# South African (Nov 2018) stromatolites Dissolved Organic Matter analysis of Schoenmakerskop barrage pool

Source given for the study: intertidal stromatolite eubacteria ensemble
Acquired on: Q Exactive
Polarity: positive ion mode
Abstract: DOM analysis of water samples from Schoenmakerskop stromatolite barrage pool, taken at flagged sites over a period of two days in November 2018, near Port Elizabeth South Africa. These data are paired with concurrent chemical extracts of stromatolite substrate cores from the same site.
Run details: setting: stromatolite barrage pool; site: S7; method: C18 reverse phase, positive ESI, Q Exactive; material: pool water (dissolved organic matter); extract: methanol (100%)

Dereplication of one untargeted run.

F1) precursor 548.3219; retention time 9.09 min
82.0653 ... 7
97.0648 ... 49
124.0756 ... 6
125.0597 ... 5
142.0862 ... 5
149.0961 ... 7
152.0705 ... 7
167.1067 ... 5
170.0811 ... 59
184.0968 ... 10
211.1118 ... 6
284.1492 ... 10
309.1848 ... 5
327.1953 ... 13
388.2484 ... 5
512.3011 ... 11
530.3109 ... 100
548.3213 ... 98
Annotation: Ion formula C30H46NO8+; adduct and structure open.
Fragment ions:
- m/z 82.0653 C5H8N+
- m/z 97.0648 C6H9O+
- m/z 124.0756 C7H10NO+
- m/z 125.0597 C7H9O2+
- m/z 142.0862 C7H12NO2+
- m/z 149.0961 C10H13O+
- m/z 152.0705 C8H10NO2+
- m/z 167.1067 C10H15O2+
- m/z 170.0811 C8H12NO3+
- m/z 184.0968 C9H14NO3+
- m/z 211.1118 C15H15O+
- m/z 284.1492 C14H22NO5+
- m/z 309.1848 C21H25O2+
- m/z 327.1953 C21H27O3+
- m/z 388.2484 C23H34NO4+
- m/z 512.3011 C30H42NO6+
- m/z 530.3109 C30H44NO7+
- m/z 548.3213 C30H46NO8+ (precursor)

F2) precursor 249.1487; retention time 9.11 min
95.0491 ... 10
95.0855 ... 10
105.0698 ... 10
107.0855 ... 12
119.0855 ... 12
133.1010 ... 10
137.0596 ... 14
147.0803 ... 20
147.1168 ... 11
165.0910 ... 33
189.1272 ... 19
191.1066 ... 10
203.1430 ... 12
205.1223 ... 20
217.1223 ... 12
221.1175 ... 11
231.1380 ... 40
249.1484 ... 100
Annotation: Ion formula C15H21O3+; adduct and structure open.
Fragment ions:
- m/z 95.0491 C6H7O+
- m/z 95.0855 C7H11+
- m/z 105.0698 C8H9+
- m/z 107.0855 C8H11+
- m/z 119.0855 C9H11+
- m/z 133.1010 C10H13+
- m/z 137.0596 C8H9O2+
- m/z 147.0803 C10H11O+
- m/z 147.1168 C11H15+
- m/z 165.0910 C10H13O2+
- m/z 189.1272 C13H17O+
- m/z 191.1066 C12H15O2+
- m/z 203.1430 C14H19O+
- m/z 205.1223 C13H17O2+
- m/z 217.1223 C14H17O2+
- m/z 221.1175 C13H17O3+
- m/z 231.1380 C15H19O2+
- m/z 249.1484 C15H21O3+ (precursor)

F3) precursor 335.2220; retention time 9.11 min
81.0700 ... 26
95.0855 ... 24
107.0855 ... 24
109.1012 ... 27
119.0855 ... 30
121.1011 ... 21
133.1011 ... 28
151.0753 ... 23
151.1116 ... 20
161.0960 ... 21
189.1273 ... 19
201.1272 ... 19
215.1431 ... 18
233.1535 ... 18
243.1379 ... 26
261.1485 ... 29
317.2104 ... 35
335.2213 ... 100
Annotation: Ion formula C20H31O4+; adduct and structure open.
Fragment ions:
- m/z 81.0700 C6H9+
- m/z 95.0855 C7H11+
- m/z 107.0855 C8H11+
- m/z 109.1012 C8H13+
- m/z 119.0855 C9H11+
- m/z 133.1011 C10H13+
- m/z 151.0753 C9H11O2+
- m/z 151.1116 C10H15O+
- m/z 161.0960 C11H13O+
- m/z 189.1273 C13H17O+
- m/z 201.1272 C14H17O+
- m/z 215.1431 C15H19O+
- m/z 233.1535 C15H21O2+
- m/z 261.1485 C16H21O3+
- m/z 317.2104 C20H29O3+
- m/z 335.2213 C20H31O4+ (precursor)

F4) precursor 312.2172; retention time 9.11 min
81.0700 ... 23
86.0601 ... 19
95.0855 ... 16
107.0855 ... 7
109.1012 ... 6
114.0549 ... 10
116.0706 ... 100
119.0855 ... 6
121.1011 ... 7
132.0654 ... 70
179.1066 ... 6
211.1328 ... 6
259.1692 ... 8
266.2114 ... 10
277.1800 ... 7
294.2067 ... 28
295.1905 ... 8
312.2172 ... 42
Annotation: Ion formula C17H30NO4+; adduct and structure open. Likely class: Carboxylic acids and derivatives.
Fragment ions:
- m/z 81.0700 C6H9+
- m/z 86.0601 C4H8NO+
- m/z 95.0855 C7H11+
- m/z 107.0855 C8H11+
- m/z 109.1012 C8H13+
- m/z 114.0549 C5H8NO2+
- m/z 116.0706 C5H10NO2+
- m/z 119.0855 C9H11+
- m/z 132.0654 C5H10NO3+
- m/z 179.1066 C11H15O2+
- m/z 211.1328 C12H19O3+
- m/z 259.1692 C17H23O2+
- m/z 266.2114 C16H28NO2+
- m/z 277.1800 C17H25O3+
- m/z 294.2067 C17H28NO3+
- m/z 295.1905 C17H27O4+
- m/z 312.2172 C17H30NO4+ (precursor)

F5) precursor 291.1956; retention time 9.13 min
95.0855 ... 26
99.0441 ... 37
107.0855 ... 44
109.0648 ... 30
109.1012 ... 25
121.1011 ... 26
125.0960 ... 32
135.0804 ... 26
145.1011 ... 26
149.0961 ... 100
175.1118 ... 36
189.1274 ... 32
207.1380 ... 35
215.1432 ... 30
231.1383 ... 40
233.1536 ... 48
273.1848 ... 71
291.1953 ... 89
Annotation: Ion formula C18H27O3+; adduct and structure open.
Fragment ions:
- m/z 95.0855 C7H11+
- m/z 99.0441 C5H7O2+
- m/z 107.0855 C8H11+
- m/z 109.0648 C7H9O+
- m/z 109.1012 C8H13+
- m/z 125.0960 C8H13O+
- m/z 135.0804 C9H11O+
- m/z 145.1011 C11H13+
- m/z 149.0961 C10H13O+
- m/z 175.1118 C12H15O+
- m/z 189.1274 C13H17O+
- m/z 207.1380 C13H19O2+
- m/z 215.1432 C15H19O+
- m/z 231.1383 C15H19O2+
- m/z 233.1536 C15H21O2+
- m/z 273.1848 C18H25O2+
- m/z 291.1953 C18H27O3+ (precursor)

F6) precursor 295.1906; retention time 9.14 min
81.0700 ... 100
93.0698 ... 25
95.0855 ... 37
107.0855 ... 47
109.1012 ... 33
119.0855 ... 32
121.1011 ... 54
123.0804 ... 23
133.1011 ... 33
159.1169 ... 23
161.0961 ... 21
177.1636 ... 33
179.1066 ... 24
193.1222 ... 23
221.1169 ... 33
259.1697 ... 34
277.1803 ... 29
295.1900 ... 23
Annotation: Level 3: related to the [M+H]+ ion of 3a-hydroxy-3,5a,9-trimethyl-2H,3H,3aH,4H,5H,5aH,6H,7H,8H,9bH-naphtho[1,2-b]furan-2-one, CC1=C2C3OC(=O)C(C)C3(O)CCC2(C)CCC1, with +C2H4O (+44.0262 Da). 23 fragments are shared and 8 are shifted. Likely C17H26O4, observed as [M+H]+. The link is tentative.
Fragment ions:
- m/z 81.0700 C6H9+
- m/z 93.0698 C7H9+
- m/z 95.0855 C7H11+
- m/z 107.0855 C8H11+
- m/z 109.1012 C8H13+
- m/z 119.0855 C9H11+
- m/z 123.0804 C8H11O+
- m/z 133.1011 C10H13+
- m/z 159.1169 C12H15+
- m/z 177.1636 C13H21+
- m/z 179.1066 C11H15O2+
- m/z 193.1222 C12H17O2+
- m/z 259.1697 C17H23O2+
- m/z 277.1803 C17H25O3+
- m/z 295.1900 C17H27O4+ (precursor)

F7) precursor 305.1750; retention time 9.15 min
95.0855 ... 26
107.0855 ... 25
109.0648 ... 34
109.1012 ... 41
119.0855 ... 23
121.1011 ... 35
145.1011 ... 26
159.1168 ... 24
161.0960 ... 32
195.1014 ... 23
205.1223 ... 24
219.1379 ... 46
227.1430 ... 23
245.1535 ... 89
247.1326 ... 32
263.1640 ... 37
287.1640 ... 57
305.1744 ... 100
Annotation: Ion formula C18H25O4+; adduct and structure open.
Fragment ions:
- m/z 95.0855 C7H11+
- m/z 107.0855 C8H11+
- m/z 109.0648 C7H9O+
- m/z 109.1012 C8H13+
- m/z 119.0855 C9H11+
- m/z 145.1011 C11H13+
- m/z 159.1168 C12H15+
- m/z 161.0960 C11H13O+
- m/z 195.1014 C11H15O3+
- m/z 205.1223 C13H17O2+
- m/z 219.1379 C14H19O2+
- m/z 227.1430 C16H19O+
- m/z 245.1535 C16H21O2+
- m/z 247.1326 C15H19O3+
- m/z 263.1640 C16H23O3+
- m/z 287.1640 C18H23O3+
- m/z 305.1744 C18H25O4+ (precursor)

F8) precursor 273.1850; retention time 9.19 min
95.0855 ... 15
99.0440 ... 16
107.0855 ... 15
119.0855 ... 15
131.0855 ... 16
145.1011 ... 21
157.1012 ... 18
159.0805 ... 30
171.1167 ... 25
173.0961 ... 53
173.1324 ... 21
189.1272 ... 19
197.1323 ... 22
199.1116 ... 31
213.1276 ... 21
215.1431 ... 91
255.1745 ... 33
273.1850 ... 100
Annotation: Ion formula C18H25O2+; adduct and structure open.
Fragment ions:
- m/z 95.0855 C7H11+
- m/z 99.0440 C5H7O2+
- m/z 107.0855 C8H11+
- m/z 119.0855 C9H11+
- m/z 131.0855 C10H11+
- m/z 145.1011 C11H13+
- m/z 157.1012 C12H13+
- m/z 159.0805 C11H11O+
- m/z 171.1167 C13H15+
- m/z 173.0961 C12H13O+
- m/z 173.1324 C13H17+
- m/z 189.1272 C13H17O+
- m/z 197.1323 C15H17+
- m/z 199.1116 C14H15O+
- m/z 213.1276 C15H17O+
- m/z 215.1431 C15H19O+
- m/z 255.1745 C18H23O+
- m/z 273.1850 C18H25O2+ (precursor)

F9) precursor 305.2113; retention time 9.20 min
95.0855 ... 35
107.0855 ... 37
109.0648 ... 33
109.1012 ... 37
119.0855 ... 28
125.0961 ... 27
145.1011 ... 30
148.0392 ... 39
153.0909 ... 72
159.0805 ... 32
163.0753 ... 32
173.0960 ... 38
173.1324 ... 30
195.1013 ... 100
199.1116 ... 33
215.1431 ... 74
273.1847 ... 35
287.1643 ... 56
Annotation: Ion formula C19H29O3+; adduct and structure open.
Fragment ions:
- m/z 95.0855 C7H11+
- m/z 107.0855 C8H11+
- m/z 109.0648 C7H9O+
- m/z 109.1012 C8H13+
- m/z 119.0855 C9H11+
- m/z 125.0961 C8H13O+
- m/z 145.1011 C11H13+
- m/z 153.0909 C9H13O2+
- m/z 159.0805 C11H11O+
- m/z 163.0753 C10H11O2+
- m/z 173.0960 C12H13O+
- m/z 173.1324 C13H17+
- m/z 195.1013 C11H15O3+
- m/z 215.1431 C15H19O+
- m/z 273.1847 C18H25O2+

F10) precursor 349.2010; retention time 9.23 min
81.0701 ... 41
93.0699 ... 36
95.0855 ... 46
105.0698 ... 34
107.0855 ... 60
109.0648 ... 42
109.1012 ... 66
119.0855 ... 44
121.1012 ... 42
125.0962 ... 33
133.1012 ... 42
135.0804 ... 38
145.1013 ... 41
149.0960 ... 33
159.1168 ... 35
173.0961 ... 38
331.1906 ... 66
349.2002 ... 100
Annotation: Ion formula probably C20H29O5+.
Fragment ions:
- m/z 81.0701 C6H9+
- m/z 93.0699 C7H9+
- m/z 95.0855 C7H11+
- m/z 105.0698 C8H9+
- m/z 107.0855 C8H11+
- m/z 109.0648 C7H9O+
- m/z 109.1012 C8H13+
- m/z 119.0855 C9H11+
- m/z 125.0962 C8H13O+
- m/z 133.1012 C10H13+
- m/z 135.0804 C9H11O+
- m/z 145.1013 C11H13+
- m/z 149.0960 C10H13O+
- m/z 159.1168 C12H15+
- m/z 173.0961 C12H13O+
- m/z 331.1906 C20H27O4+
- m/z 349.2002 C20H29O5+ (precursor)

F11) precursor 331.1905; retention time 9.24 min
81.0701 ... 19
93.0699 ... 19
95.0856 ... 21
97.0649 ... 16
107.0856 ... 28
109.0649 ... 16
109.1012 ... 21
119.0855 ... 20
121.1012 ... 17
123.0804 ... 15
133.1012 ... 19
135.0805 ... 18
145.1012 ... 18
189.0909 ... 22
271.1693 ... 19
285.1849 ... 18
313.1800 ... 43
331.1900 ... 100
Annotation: Ion formula C20H27O4+; adduct and structure open.
Fragment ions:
- m/z 81.0701 C6H9+
- m/z 93.0699 C7H9+
- m/z 95.0856 C7H11+
- m/z 97.0649 C6H9O+
- m/z 107.0856 C8H11+
- m/z 109.0649 C7H9O+
- m/z 109.1012 C8H13+
- m/z 119.0855 C9H11+
- m/z 123.0804 C8H11O+
- m/z 133.1012 C10H13+
- m/z 135.0805 C9H11O+
- m/z 145.1012 C11H13+
- m/z 189.0909 C12H13O2+
- m/z 271.1693 C18H23O2+
- m/z 285.1849 C19H25O2+
- m/z 313.1800 C20H25O3+
- m/z 331.1900 C20H27O4+ (precursor)

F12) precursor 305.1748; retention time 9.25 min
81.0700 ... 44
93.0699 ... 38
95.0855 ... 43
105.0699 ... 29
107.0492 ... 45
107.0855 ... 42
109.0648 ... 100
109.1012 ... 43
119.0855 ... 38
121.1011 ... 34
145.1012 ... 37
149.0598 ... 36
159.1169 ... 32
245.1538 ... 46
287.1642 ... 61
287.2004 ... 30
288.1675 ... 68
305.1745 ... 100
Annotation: Ion formula C18H25O4+; adduct and structure open.
Fragment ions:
- m/z 81.0700 C6H9+
- m/z 93.0699 C7H9+
- m/z 95.0855 C7H11+
- m/z 105.0699 C8H9+
- m/z 107.0492 C7H7O+
- m/z 107.0855 C8H11+
- m/z 109.0648 C7H9O+
- m/z 109.1012 C8H13+
- m/z 119.0855 C9H11+
- m/z 145.1012 C11H13+
- m/z 149.0598 C9H9O2+
- m/z 159.1169 C12H15+
- m/z 245.1538 C16H21O2+
- m/z 287.1642 C18H23O3+
- m/z 305.1745 C18H25O4+ (precursor)

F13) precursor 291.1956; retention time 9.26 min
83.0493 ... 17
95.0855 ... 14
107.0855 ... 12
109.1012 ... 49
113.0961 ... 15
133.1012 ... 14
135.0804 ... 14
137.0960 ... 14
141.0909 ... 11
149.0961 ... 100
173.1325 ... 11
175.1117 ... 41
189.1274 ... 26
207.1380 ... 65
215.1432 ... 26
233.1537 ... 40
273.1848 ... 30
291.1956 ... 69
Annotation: Ion formula C18H27O3+; adduct and structure open.
Fragment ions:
- m/z 83.0493 C5H7O+
- m/z 95.0855 C7H11+
- m/z 107.0855 C8H11+
- m/z 109.1012 C8H13+
- m/z 113.0961 C7H13O+
- m/z 133.1012 C10H13+
- m/z 135.0804 C9H11O+
- m/z 137.0960 C9H13O+
- m/z 141.0909 C8H13O2+
- m/z 149.0961 C10H13O+
- m/z 173.1325 C13H17+
- m/z 175.1117 C12H15O+
- m/z 189.1274 C13H17O+
- m/z 207.1380 C13H19O2+
- m/z 215.1432 C15H19O+
- m/z 233.1537 C15H21O2+
- m/z 273.1848 C18H25O2+
- m/z 291.1956 C18H27O3+ (precursor)

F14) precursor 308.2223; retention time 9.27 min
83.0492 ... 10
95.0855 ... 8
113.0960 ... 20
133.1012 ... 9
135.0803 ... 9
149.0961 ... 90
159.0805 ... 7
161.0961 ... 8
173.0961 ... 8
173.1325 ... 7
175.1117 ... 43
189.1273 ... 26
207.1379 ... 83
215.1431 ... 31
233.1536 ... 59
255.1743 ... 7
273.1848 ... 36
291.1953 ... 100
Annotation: Ion formula C18H30NO3+; adduct and structure open.
Fragment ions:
- m/z 83.0492 C5H7O+
- m/z 95.0855 C7H11+
- m/z 113.0960 C7H13O+
- m/z 133.1012 C10H13+
- m/z 135.0803 C9H11O+
- m/z 149.0961 C10H13O+
- m/z 159.0805 C11H11O+
- m/z 161.0961 C11H13O+
- m/z 173.1325 C13H17+
- m/z 175.1117 C12H15O+
- m/z 189.1273 C13H17O+
- m/z 207.1379 C13H19O2+
- m/z 215.1431 C15H19O+
- m/z 233.1536 C15H21O2+
- m/z 255.1743 C18H23O+
- m/z 273.1848 C18H25O2+
- m/z 291.1953 C18H27O3+

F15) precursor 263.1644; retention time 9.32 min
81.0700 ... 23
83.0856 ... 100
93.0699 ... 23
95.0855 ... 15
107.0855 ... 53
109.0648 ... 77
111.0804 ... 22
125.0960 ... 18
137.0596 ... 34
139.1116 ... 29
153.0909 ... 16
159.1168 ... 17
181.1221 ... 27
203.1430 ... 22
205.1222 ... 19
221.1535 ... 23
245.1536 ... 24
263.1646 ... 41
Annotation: Ion formula C16H23O3+; adduct and structure open.
Fragment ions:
- m/z 81.0700 C6H9+
- m/z 83.0856 C6H11+
- m/z 93.0699 C7H9+
- m/z 95.0855 C7H11+
- m/z 107.0855 C8H11+
- m/z 109.0648 C7H9O+
- m/z 111.0804 C7H11O+
- m/z 125.0960 C8H13O+
- m/z 137.0596 C8H9O2+
- m/z 139.1116 C9H15O+
- m/z 153.0909 C9H13O2+
- m/z 159.1168 C12H15+
- m/z 181.1221 C11H17O2+
- m/z 203.1430 C14H19O+
- m/z 205.1222 C13H17O2+
- m/z 221.1535 C14H21O2+
- m/z 245.1536 C16H21O2+
- m/z 263.1646 C16H23O3+ (precursor)

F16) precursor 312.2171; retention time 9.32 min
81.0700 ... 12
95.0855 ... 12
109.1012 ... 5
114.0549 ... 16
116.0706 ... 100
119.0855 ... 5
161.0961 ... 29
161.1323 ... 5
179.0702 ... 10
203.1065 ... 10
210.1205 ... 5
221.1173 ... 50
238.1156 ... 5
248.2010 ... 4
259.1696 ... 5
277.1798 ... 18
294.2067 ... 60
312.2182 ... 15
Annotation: Ion C17H30NO4+, likely [M+H]+ of C17H29NO4; structure open.
Fragment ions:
- m/z 81.0700 C6H9+
- m/z 95.0855 C7H11+
- m/z 109.1012 C8H13+
- m/z 114.0549 C5H8NO2+
- m/z 116.0706 C5H10NO2+
- m/z 119.0855 C9H11+
- m/z 161.0961 C11H13O+
- m/z 161.1323 C12H17+
- m/z 259.1696 C17H23O2+
- m/z 277.1798 C17H25O3+
- m/z 294.2067 C17H28NO3+
- m/z 312.2182 C17H30NO4+ (precursor)

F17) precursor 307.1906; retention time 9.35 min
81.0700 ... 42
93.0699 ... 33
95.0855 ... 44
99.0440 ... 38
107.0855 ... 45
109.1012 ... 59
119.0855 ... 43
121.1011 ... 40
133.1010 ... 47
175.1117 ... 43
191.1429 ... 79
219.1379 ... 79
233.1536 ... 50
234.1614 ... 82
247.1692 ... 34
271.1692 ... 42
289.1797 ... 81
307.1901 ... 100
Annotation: Ion formula C18H27O4+; adduct and structure open.
Fragment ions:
- m/z 81.0700 C6H9+
- m/z 93.0699 C7H9+
- m/z 95.0855 C7H11+
- m/z 99.0440 C5H7O2+
- m/z 107.0855 C8H11+
- m/z 109.1012 C8H13+
- m/z 119.0855 C9H11+
- m/z 133.1010 C10H13+
- m/z 175.1117 C12H15O+
- m/z 191.1429 C13H19O+
- m/z 219.1379 C14H19O2+
- m/z 233.1536 C15H21O2+
- m/z 234.1614 C15H22O2+•
- m/z 247.1692 C16H23O2+
- m/z 271.1692 C18H23O2+
- m/z 289.1797 C18H25O3+
- m/z 307.1901 C18H27O4+ (precursor)

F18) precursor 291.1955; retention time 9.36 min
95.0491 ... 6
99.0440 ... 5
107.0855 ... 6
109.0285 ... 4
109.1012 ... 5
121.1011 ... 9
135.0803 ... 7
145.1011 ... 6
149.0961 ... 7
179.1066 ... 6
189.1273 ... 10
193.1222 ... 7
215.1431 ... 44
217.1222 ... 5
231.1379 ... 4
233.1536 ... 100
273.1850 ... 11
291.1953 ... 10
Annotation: Ion formula C18H27O3+; adduct and structure open.
Fragment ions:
- m/z 95.0491 C6H7O+
- m/z 99.0440 C5H7O2+
- m/z 107.0855 C8H11+
- m/z 109.0285 C6H5O2+
- m/z 109.1012 C8H13+
- m/z 135.0803 C9H11O+
- m/z 145.1011 C11H13+
- m/z 149.0961 C10H13O+
- m/z 179.1066 C11H15O2+
- m/z 189.1273 C13H17O+
- m/z 193.1222 C12H17O2+
- m/z 215.1431 C15H19O+
- m/z 217.1222 C14H17O2+
- m/z 231.1379 C15H19O2+
- m/z 233.1536 C15H21O2+
- m/z 273.1850 C18H25O2+
- m/z 291.1953 C18H27O3+ (precursor)

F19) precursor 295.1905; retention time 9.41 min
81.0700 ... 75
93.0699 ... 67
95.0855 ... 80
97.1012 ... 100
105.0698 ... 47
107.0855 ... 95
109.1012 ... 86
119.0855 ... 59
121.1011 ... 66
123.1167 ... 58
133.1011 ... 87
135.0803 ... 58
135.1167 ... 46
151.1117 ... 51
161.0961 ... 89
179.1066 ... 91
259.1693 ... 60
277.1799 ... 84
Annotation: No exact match. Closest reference: artemisinin, CC1CCC2C(C)C(=O)OC3OC4(C)CCC1C32OO4 ([M+H-H2O]+ 265.1434), shifted by +30.0470 (+C2H6). (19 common, 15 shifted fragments) That gives C17H27O4+. The link is tentative.
Fragment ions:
- m/z 81.0700 C6H9+
- m/z 93.0699 C7H9+
- m/z 95.0855 C7H11+
- m/z 97.1012 C7H13+
- m/z 105.0698 C8H9+
- m/z 107.0855 C8H11+
- m/z 109.1012 C8H13+
- m/z 119.0855 C9H11+
- m/z 123.1167 C9H15+
- m/z 133.1011 C10H13+
- m/z 135.0803 C9H11O+
- m/z 135.1167 C10H15+
- m/z 151.1117 C10H15O+
- m/z 161.0961 C11H13O+
- m/z 179.1066 C11H15O2+
- m/z 259.1693 C17H23O2+
- m/z 277.1799 C17H25O3+

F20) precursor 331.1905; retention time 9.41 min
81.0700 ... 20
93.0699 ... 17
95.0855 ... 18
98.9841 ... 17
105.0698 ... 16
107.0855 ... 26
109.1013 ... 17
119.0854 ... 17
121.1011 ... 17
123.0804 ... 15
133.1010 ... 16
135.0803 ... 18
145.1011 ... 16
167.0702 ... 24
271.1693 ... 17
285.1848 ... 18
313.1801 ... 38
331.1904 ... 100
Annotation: Ion formula C20H27O4+; adduct and structure open.
Fragment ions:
- m/z 81.0700 C6H9+
- m/z 93.0699 C7H9+
- m/z 95.0855 C7H11+
- m/z 105.0698 C8H9+
- m/z 107.0855 C8H11+
- m/z 109.1013 C8H13+
- m/z 119.0854 C9H11+
- m/z 123.0804 C8H11O+
- m/z 133.1010 C10H13+
- m/z 135.0803 C9H11O+
- m/z 145.1011 C11H13+
- m/z 167.0702 C9H11O3+
- m/z 271.1693 C18H23O2+
- m/z 285.1848 C19H25O2+
- m/z 313.1801 C20H25O3+
- m/z 331.1904 C20H27O4+ (precursor)

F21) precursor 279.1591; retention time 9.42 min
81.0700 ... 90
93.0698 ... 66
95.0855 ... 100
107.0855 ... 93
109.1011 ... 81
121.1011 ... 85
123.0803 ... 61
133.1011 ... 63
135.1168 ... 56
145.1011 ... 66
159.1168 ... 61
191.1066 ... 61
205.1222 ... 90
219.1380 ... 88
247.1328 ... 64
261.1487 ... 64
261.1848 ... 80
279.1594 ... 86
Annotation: Ion C16H23O4+, likely [M+H]+ of C16H22O4; structure open.
Possible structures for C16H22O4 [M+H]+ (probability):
- COC12CC(C)=CCCC(C)C(=O)CC1=C(C)C(=O)O2 0.07
- COC1C2=C(C)C(=O)OC2(O)C=C2CCCC(C)C21C 0.03
- other 0.90
Fragment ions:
- m/z 81.0700 C6H9+
- m/z 93.0698 C7H9+
- m/z 95.0855 C7H11+
- m/z 107.0855 C8H11+
- m/z 109.1011 C8H13+
- m/z 123.0803 C8H11O+
- m/z 133.1011 C10H13+
- m/z 135.1168 C10H15+
- m/z 145.1011 C11H13+
- m/z 159.1168 C12H15+
- m/z 191.1066 C12H15O2+
- m/z 205.1222 C13H17O2+
- m/z 219.1380 C14H19O2+
- m/z 247.1328 C15H19O3+
- m/z 261.1487 C16H21O3+
- m/z 279.1594 C16H23O4+ (precursor)

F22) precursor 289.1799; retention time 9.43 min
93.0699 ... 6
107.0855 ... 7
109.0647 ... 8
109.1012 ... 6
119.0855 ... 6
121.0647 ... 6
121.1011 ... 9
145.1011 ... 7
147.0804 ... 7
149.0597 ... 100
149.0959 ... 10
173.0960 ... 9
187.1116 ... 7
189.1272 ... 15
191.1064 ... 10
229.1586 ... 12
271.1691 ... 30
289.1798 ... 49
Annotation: Ion formula C18H25O3+; adduct and structure open.
Fragment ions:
- m/z 93.0699 C7H9+
- m/z 107.0855 C8H11+
- m/z 109.0647 C7H9O+
- m/z 109.1012 C8H13+
- m/z 119.0855 C9H11+
- m/z 121.0647 C8H9O+
- m/z 145.1011 C11H13+
- m/z 147.0804 C10H11O+
- m/z 149.0597 C9H9O2+
- m/z 149.0959 C10H13O+
- m/z 173.0960 C12H13O+
- m/z 187.1116 C13H15O+
- m/z 189.1272 C13H17O+
- m/z 191.1064 C12H15O2+
- m/z 229.1586 C16H21O+
- m/z 271.1691 C18H23O2+
- m/z 289.1798 C18H25O3+ (precursor)

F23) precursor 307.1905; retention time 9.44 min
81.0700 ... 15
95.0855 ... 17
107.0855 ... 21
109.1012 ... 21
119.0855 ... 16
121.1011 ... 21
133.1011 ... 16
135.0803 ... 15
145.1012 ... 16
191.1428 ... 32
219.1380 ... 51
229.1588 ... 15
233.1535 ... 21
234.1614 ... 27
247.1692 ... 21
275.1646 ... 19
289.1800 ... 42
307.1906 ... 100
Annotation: Ion formula C18H27O4+; adduct and structure open.
Fragment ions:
- m/z 81.0700 C6H9+
- m/z 95.0855 C7H11+
- m/z 107.0855 C8H11+
- m/z 109.1012 C8H13+
- m/z 119.0855 C9H11+
- m/z 133.1011 C10H13+
- m/z 135.0803 C9H11O+
- m/z 145.1012 C11H13+
- m/z 191.1428 C13H19O+
- m/z 219.1380 C14H19O2+
- m/z 229.1588 C16H21O+
- m/z 233.1535 C15H21O2+
- m/z 234.1614 C15H22O2+•
- m/z 247.1692 C16H23O2+
- m/z 275.1646 C17H23O3+
- m/z 289.1800 C18H25O3+
- m/z 307.1906 C18H27O4+ (precursor)

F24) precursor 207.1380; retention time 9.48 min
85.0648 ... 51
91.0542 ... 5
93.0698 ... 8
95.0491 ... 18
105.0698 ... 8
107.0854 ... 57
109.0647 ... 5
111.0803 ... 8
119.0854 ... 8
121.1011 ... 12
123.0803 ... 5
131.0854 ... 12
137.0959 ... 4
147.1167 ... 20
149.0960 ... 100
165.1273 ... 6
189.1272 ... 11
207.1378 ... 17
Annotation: Ion formula C13H19O2+; adduct and structure open.
Fragment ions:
- m/z 85.0648 C5H9O+
- m/z 91.0542 C7H7+
- m/z 93.0698 C7H9+
- m/z 95.0491 C6H7O+
- m/z 105.0698 C8H9+
- m/z 107.0854 C8H11+
- m/z 109.0647 C7H9O+
- m/z 111.0803 C7H11O+
- m/z 119.0854 C9H11+
- m/z 123.0803 C8H11O+
- m/z 131.0854 C10H11+
- m/z 137.0959 C9H13O+
- m/z 147.1167 C11H15+
- m/z 149.0960 C10H13O+
- m/z 165.1273 C11H17O+
- m/z 189.1272 C13H17O+
- m/z 207.1378 C13H19O2+ (precursor)

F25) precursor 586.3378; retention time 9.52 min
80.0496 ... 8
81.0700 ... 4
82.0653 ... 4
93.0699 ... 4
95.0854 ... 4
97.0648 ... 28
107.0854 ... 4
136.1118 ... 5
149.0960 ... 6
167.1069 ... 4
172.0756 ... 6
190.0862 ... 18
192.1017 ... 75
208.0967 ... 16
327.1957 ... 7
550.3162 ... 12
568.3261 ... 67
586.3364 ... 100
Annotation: Ion formula probably C33H48NO8+.
Fragment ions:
- m/z 80.0496 C5H6N+
- m/z 81.0700 C6H9+
- m/z 82.0653 C5H8N+
- m/z 93.0699 C7H9+
- m/z 95.0854 C7H11+
- m/z 97.0648 C6H9O+
- m/z 107.0854 C8H11+
- m/z 136.1118 C9H14N+
- m/z 149.0960 C10H13O+
- m/z 167.1069 C10H15O2+
- m/z 172.0756 C11H10NO+
- m/z 190.0862 C11H12NO2+
- m/z 192.1017 C11H14NO2+
- m/z 208.0967 C11H14NO3+
- m/z 327.1957 C21H27O3+
- m/z 550.3162 C33H44NO6+
- m/z 568.3261 C33H46NO7+
- m/z 586.3364 C33H48NO8+ (precursor)

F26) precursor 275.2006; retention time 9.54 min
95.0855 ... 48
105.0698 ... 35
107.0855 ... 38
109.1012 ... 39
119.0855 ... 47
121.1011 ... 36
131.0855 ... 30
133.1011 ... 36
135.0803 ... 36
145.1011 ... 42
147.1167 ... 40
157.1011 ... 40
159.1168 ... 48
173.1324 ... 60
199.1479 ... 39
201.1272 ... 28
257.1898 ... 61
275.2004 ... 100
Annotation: Ion formula C18H27O2+; adduct and structure open.
Fragment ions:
- m/z 95.0855 C7H11+
- m/z 105.0698 C8H9+
- m/z 107.0855 C8H11+
- m/z 109.1012 C8H13+
- m/z 119.0855 C9H11+
- m/z 131.0855 C10H11+
- m/z 133.1011 C10H13+
- m/z 135.0803 C9H11O+
- m/z 145.1011 C11H13+
- m/z 147.1167 C11H15+
- m/z 157.1011 C12H13+
- m/z 159.1168 C12H15+
- m/z 173.1324 C13H17+
- m/z 199.1479 C15H19+
- m/z 201.1272 C14H17O+
- m/z 257.1898 C18H25O+
- m/z 275.2004 C18H27O2+ (precursor)

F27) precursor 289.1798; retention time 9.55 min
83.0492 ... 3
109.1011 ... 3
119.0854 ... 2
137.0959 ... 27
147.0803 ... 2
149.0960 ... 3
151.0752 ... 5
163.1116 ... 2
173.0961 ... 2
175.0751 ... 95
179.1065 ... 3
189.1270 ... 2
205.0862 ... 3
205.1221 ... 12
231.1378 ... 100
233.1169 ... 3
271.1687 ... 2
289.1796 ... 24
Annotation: Ion formula C18H25O3+; adduct and structure open.
Fragment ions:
- m/z 137.0959 C9H13O+
- m/z 151.0752 C9H11O2+
- m/z 175.0751 C11H11O2+
- m/z 205.1221 C13H17O2+
- m/z 231.1378 C15H19O2+
- m/z 289.1796 C18H25O3+ (precursor)

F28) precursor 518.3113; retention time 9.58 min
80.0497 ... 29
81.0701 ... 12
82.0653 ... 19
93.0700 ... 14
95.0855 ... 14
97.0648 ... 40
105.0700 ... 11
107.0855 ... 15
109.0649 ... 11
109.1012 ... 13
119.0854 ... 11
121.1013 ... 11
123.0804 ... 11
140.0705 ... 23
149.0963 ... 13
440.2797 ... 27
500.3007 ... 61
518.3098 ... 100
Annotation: Ion formula probably C29H44NO7+.
Fragment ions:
- m/z 80.0497 C5H6N+
- m/z 81.0701 C6H9+
- m/z 82.0653 C5H8N+
- m/z 93.0700 C7H9+
- m/z 95.0855 C7H11+
- m/z 97.0648 C6H9O+
- m/z 105.0700 C8H9+
- m/z 107.0855 C8H11+
- m/z 109.0649 C7H9O+
- m/z 109.1012 C8H13+
- m/z 119.0854 C9H11+
- m/z 123.0804 C8H11O+
- m/z 140.0705 C7H10NO2+
- m/z 149.0963 C10H13O+
- m/z 440.2797 C27H38NO4+
- m/z 500.3007 C29H42NO6+
- m/z 518.3098 C29H44NO7+ (precursor)

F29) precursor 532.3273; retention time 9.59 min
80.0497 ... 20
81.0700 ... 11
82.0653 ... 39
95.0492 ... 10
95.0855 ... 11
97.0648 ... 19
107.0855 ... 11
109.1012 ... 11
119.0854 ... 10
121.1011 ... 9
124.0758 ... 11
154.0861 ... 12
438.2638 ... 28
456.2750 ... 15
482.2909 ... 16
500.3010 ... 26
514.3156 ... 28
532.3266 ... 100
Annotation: Ion formula C30H46NO7+; adduct and structure open.
Fragment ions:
- m/z 80.0497 C5H6N+
- m/z 81.0700 C6H9+
- m/z 82.0653 C5H8N+
- m/z 95.0492 C6H7O+
- m/z 95.0855 C7H11+
- m/z 97.0648 C6H9O+
- m/z 107.0855 C8H11+
- m/z 109.1012 C8H13+
- m/z 119.0854 C9H11+
- m/z 124.0758 C7H10NO+
- m/z 154.0861 C8H12NO2+
- m/z 438.2638 C27H36NO4+
- m/z 456.2750 C27H38NO5+
- m/z 482.2909 C29H40NO5+
- m/z 500.3010 C29H42NO6+
- m/z 514.3156 C30H44NO6+
- m/z 532.3266 C30H46NO7+ (precursor)
